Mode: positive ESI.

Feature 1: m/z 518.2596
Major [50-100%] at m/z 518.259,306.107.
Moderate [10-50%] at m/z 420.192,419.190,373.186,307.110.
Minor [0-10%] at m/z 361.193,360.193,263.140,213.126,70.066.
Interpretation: C23H37N5NaO7+; most likely C23H37N5O7 as [M+Na]+. No structure assigned. Class: Polypeptides. tR 4.8 min.
Peak formulas, by exact mass: 518.259 C23H37N5NaO7+ (precursor) | 419.190 C18H28N4NaO6+ loss of C5H9NO | 373.186 C17H26N4NaO4+ loss of C6H11NO3 | 360.193 C19H26N3O4+ loss of C4H11N2NaO3 | 306.107 C12H17N3NaO5+ | 263.140 C14H19N2O3+ | 213.126 C13H18NaO+ | 70.066 C4H8N+
Chance of each structure for C23H37N5O7 [M+Na]+: CCC(C)C(NC(=O)C1CCCN1C(=O)CNC(=O)C1CCC(=O)N1)C(=O)NC(C(=O)O)C(C)C (in silico) 0.15 | CC(C)CC(NC(=O)C1CCCN1C(=O)CNC(=O)C1CCC(=O)N1)C(=O)NC(C(=O)O)C(C)C (in silico) 0.07 | other 0.78

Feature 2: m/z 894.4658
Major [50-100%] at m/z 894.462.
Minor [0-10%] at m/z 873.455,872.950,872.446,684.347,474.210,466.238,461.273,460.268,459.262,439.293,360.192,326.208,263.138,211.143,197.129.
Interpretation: No confident match or formula. tR 5.0 min.

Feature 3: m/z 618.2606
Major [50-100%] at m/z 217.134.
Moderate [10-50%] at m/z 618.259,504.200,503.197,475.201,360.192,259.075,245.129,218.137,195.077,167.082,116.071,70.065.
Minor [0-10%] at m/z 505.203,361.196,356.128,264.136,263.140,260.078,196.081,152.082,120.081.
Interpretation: C29H40N5O8S+; most likely C29H39N5O8S as [M+H]+. No structure assigned. tR 5.1 min.
Peak formulas, by exact mass: 618.259 C29H40N5O8S+ (precursor) | 503.197 C24H31N4O6S+ loss of C5H9NO2 | 475.201 C23H31N4O5S+ loss of C6H9NO3 | 263.140 C14H19N2O3+ | 245.129 C14H17N2O2+ | 217.134 C13H17N2O+ | 195.077 C9H11N2O3+ | 167.082 C8H11N2O2+ | 120.081 C8H10N+ | 116.071 C5H10NO2+ | 70.065 C4H8N+
Chance of each structure for C29H39N5O8S [M+H]+: CS(=O)CCC(NC(=O)C1CCC(=O)N1)C(=O)N1CCCC1C(=O)NC(Cc1ccccc1)C(=O)N1CCCC1C(=O)O (in silico) 0.12 | other 0.88

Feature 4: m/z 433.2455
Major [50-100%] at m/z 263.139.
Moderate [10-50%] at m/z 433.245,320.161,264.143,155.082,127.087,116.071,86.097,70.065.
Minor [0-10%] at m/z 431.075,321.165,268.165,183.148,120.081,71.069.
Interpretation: C22H33N4O5+; most likely C22H32N4O5 as [M+H]+. No structure assigned. tR 5.2 min.
Peak formulas, by exact mass: 433.245 C22H33N4O5+ (precursor) | 320.161 C16H22N3O4+ loss of C6H11NO | 268.165 C13H22N3O3+ loss of C9H11NO2 | 263.139 C14H19N2O3+ loss of C8H14N2O2 | 155.082 C7H11N2O2+ | 127.087 C6H11N2O+ | 116.071 C5H10NO2+ | 86.097 C5H12N+ | 70.065 C4H8N+
Chance of each structure for C22H32N4O5 [M+H]+: CC(C)CC(N)C(=O)NCC(=O)N1CCCC1C(=O)NC(Cc1ccccc1)C(=O)O (in silico) 0.09 | CCC(C)C(N)C(=O)NCC(=O)N1CCCC1C(=O)NC(Cc1ccccc1)C(=O)O (in silico) 0.05 | other 0.86

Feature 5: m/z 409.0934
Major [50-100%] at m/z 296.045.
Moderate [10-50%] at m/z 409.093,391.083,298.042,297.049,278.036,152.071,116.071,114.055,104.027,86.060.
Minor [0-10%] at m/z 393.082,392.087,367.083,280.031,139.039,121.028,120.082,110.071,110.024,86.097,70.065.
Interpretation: C16H23Cl2N2O6+; most likely C16H22Cl2N2O6 as [M+H]+. No structure assigned. tR 5.2 min.
Peak formulas, by exact mass: 409.093 C16H23Cl2N2O6+ (precursor) | 391.083 C16H21Cl2N2O5+ loss of H2O | 367.083 C14H21Cl2N2O5+ loss of C2H2O | 296.045 C11H16Cl2NO4+ loss of C5H7NO2 | 278.036 C11H14Cl2NO3+ loss of C5H9NO3 | 152.071 C8H10NO2+ | 139.039 C7H7O3+ | 116.071 C5H10NO2+ | 114.055 C5H8NO2+ | 110.024 C5H4NO2+ | 104.027 C4H7ClN+ | 86.060 C4H8NO+ | 70.065 C4H8N+
Chance of each structure for C16H22Cl2N2O6 [M+H]+: CC(=O)NC(C)C(=O)NC1C2CC(O)CC(O)=C2C(=O)OC1(C)C(Cl)Cl (in silico) 0.18 | other 0.82

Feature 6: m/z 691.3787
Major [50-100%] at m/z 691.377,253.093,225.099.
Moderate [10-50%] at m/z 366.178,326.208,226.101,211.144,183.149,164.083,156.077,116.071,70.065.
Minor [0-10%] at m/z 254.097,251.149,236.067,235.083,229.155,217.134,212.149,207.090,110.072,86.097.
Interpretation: The ion is C32H51N8O9+. tR 5.2 min.
Peak formulas, by exact mass: 691.377 C32H51N8O9+ (precursor) | 366.178 C16H24N5O5+ | 326.208 C16H28N3O4+ | 253.093 C10H13N4O4+ | 251.149 C11H23O6+ | 236.067 C10H10N3O4+ | 235.083 C10H11N4O3+ | 229.155 C11H21N2O3+ | 225.099 C9H13N4O3+ | 217.134 C13H17N2O+ | 211.144 C11H19N2O2+ | 183.149 C10H19N2O+ | 164.083 C8H10N3O+ | 156.077 C6H10N3O2+ | 116.071 C5H10NO2+ | 110.072 C5H8N3+ | 86.097 C5H12N+ | 70.065 C4H8N+

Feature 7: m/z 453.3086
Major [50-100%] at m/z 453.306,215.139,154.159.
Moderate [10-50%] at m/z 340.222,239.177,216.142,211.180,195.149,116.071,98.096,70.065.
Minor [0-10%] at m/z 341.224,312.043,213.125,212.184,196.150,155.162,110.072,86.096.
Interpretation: C23H41N4O5+; most likely C23H40N4O5 as [M+H]+. No structure assigned. tR 5.3 min.
Peak formulas, by exact mass: 453.306 C23H41N4O5+ (precursor) | 215.139 C10H19N2O3+ | 211.180 C12H23N2O+ | 195.149 C11H19N2O+ | 154.159 C10H20N+ | 116.071 C5H10NO2+ | 110.072 C5H8N3+ | 98.096 C6H12N+ | 86.096 C5H12N+ | 70.065 C4H8N+

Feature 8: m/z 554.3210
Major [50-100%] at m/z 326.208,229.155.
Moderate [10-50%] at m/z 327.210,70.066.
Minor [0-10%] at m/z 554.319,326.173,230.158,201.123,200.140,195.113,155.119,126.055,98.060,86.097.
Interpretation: C26H44N5O8+; most likely C26H43N5O8 as [M+H]+. No structure assigned. tR 5.3 min.
Peak formulas, by exact mass: 554.319 C26H44N5O8+ (precursor) | 326.208 C16H28N3O4+ | 229.155 C11H21N2O3+ | 201.123 C9H17N2O3+ | 200.140 C9H18N3O2+ | 126.055 C6H8NO2+ | 86.097 C5H12N+ | 70.066 C4H8N+
Chance of each structure for C26H43N5O8 [M+H]+: CCC(C)C(NC(=O)C1CCCN1C(=O)C1CCCN1C(=O)C(NC(=O)C(N)CC(=O)O)C(C)CC)C(=O)O (in silico) 0.08 | CCC(C)C(NC(=O)C(N)CC(=O)O)C(=O)N1CCCC1C(=O)N1CCCC1C(=O)NC(CC(C)C)C(=O)O (in silico) 0.03 | other 0.89

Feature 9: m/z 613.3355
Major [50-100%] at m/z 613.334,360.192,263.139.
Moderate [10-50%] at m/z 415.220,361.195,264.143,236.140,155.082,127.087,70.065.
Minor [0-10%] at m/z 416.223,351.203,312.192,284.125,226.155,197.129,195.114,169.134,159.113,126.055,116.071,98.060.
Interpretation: C31H45N6O7+; most likely C31H44N6O7 as [M+H]+. No structure assigned. Class: Polypeptides. tR 5.4 min.
Peak formulas, by exact mass: 613.334 C31H45N6O7+ (precursor) | 415.220 C18H31N4O7+ loss of C13H14N2 | 360.192 C19H26N3O4+ | 312.192 C15H26N3O4+ | 263.139 C14H19N2O3+ | 236.140 C12H18N3O2+ | 226.155 C11H20N3O2+ | 197.129 C10H17N2O2+ | 195.114 C10H15N2O2+ | 169.134 C9H17N2O+ | 155.082 C7H11N2O2+ | 127.087 C6H11N2O+ | 126.055 C6H8NO2+ | 70.065 C4H8N+
Chance of each structure for C31H44N6O7 [M+H]+: CC(C)C(NC(=O)C1CCCN1C(=O)CN)C(=O)N1CCCC1C(=O)N1CCCC1C(=O)NC(Cc1ccccc1)C(=O)O (in silico) 0.21 | other 0.79

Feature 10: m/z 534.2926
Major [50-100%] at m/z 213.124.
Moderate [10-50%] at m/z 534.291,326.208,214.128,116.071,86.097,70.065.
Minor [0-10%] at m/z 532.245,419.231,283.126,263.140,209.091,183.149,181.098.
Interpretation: C26H40N5O7+; most likely C26H39N5O7 as [M+H]+. No structure assigned. tR 5.4 min.
Peak formulas, by exact mass: 534.291 C26H40N5O7+ (precursor) | 326.208 C16H28N3O4+ | 263.140 C14H19N2O3+ | 213.124 C10H17N2O3+ | 183.149 C10H19N2O+ | 181.098 C9H13N2O2+ | 116.071 C5H10NO2+ | 86.097 C5H12N+ | 70.065 C4H8N+

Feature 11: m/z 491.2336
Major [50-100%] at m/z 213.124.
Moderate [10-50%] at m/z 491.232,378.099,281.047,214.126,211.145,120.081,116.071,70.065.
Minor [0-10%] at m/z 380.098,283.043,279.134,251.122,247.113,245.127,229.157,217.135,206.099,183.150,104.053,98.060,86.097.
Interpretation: C24H35N4O5S+; most likely C24H34N4O5S as [M+H]+. No structure assigned. tR 5.5 min.
Peak formulas, by exact mass: 491.232 C24H35N4O5S+ (precursor) | 281.047 C11H11N3O4S+• | 279.134 C14H19N2O4+ | 251.122 C13H19N2OS+ | 217.135 C13H17N2O+ | 213.124 C10H17N2O3+ | 211.145 C11H19N2O2+ | 206.099 C12H16NS+ | 183.150 C10H19N2O+ | 120.081 C8H10N+ | 116.071 C5H10NO2+ | 104.053 C4H10NS+ | 98.060 C5H8NO+ | 86.097 C5H12N+ | 70.065 C4H8N+
Chance of each structure for C24H34N4O5S [M+H]+: CSCCC(N)C(=O)NC(Cc1ccccc1)C(=O)N1CCCC1C(=O)N1CCCC1C(=O)O (in silico) 0.20 | other 0.80

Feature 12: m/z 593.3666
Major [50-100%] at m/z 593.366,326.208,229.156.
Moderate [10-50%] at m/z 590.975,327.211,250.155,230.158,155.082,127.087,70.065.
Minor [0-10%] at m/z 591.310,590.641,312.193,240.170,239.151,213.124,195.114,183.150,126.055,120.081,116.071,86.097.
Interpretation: C29H49N6O7+; most likely C29H48N6O7 as [M+H]+. No structure assigned. tR 5.5 min.
Peak formulas, by exact mass: 593.366 C29H49N6O7+ (precursor) | 326.208 C16H28N3O4+ | 250.155 C13H20N3O2+ | 239.151 C11H19N4O2+ | 229.156 C11H21N2O3+ | 213.124 C10H17N2O3+ | 195.114 C10H15N2O2+ | 183.150 C10H19N2O+ | 155.082 C7H11N2O2+ | 127.087 C6H11N2O+ | 126.055 C6H8NO2+ | 120.081 C8H10N+ | 116.071 C5H10NO2+ | 86.097 C5H12N+ | 70.065 C4H8N+

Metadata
Source: Burkholderia
Mass spectrometer: impact
Preparation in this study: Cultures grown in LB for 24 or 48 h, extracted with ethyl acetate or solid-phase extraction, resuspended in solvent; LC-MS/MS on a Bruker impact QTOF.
Strain: Burkholderia multivorans CF-1
Time: 24 h
Medium: LB
Extract: solid-phase extraction
Data set: Burkholderia trimethoprim LB
